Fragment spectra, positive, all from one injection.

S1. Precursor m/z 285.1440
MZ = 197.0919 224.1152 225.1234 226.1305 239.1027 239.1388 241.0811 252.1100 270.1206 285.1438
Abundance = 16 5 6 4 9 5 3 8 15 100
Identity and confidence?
Losses: C2H4O2 (acetic acid) to 225.1234, C4H8O2 (C4H8O2) to 197.0919. Level 3: C13H20N2O5 | [M+H]+ | CCC=NC1=C(OC)C(=NCC(=O)O)CC(O)(CO)C1 or isomer Could also be Palythene (CC=CNC1=C(OC)C(=NCC(=O)O)CC(O)(CO)C1). RT 0.9 min.

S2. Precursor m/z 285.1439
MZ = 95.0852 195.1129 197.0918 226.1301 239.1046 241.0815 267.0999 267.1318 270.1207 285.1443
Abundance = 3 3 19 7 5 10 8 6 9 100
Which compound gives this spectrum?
Fragments: 241.0815 C10H13N2O5+, 197.0918 C9H13N2O3+, 195.1129 C10H15N2O2+. C13H20N2O5, [M+H]+: Palythene or an isomer (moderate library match). CC=CNC1=C(OC)C(=NCC(=O)O)CC(O)(CO)C1 Could also be CCC=NC1=C(OC)C(=NCC(=O)O)CC(O)(CO)C1. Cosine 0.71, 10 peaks. RT 1.1 min.

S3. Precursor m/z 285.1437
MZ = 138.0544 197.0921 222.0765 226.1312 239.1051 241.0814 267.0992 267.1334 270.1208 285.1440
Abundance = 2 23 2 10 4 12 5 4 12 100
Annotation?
Assigned ions: 267.1334 C13H19N2O4+, 241.0814 C10H13N2O5+, 197.0921 C9H13N2O3+. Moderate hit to Palythene, C(C)=CNC1=C(OC)C(=NCC(=O)O)CC(O)(CO)C1; C13H20N2O5 as [M+H]+. The formula is firmer than the structure. Ambiguous: CCC=NC1=C(OC)C(=NCC(=O)O)CC(O)(CO)C1 fits too. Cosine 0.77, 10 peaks. RT 1.2 min.

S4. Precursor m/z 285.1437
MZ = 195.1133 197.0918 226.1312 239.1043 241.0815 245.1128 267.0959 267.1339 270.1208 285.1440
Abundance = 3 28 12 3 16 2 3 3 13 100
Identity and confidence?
Losses: H2O (water) to 267.1339, C4H8O2 (C4H8O2) to 197.0918. Level 3: C13H20N2O5 | [M+H]+ | CCC=NC1=C(OC)C(=NCC(=O)O)CC(O)(CO)C1 or isomer Could also be Palythene (CC=CNC1=C(OC)C(=NCC(=O)O)CC(O)(CO)C1). RT 1.4 min.

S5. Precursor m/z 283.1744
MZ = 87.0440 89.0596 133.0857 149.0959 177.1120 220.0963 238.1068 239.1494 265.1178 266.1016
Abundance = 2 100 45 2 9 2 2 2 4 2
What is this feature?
Fragments: 239.1494 C10H23O6+, 177.1120 C8H17O4+, 89.0596 C4H9O2+, 87.0440 C4H7O2+. Putatively Hexaethylene glycol (C12H26O7, [M+H]+): OCCOCCOCCOCCOCCOCCO No standard was run, so an isomer is possible. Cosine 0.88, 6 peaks. RT 2.8 min.
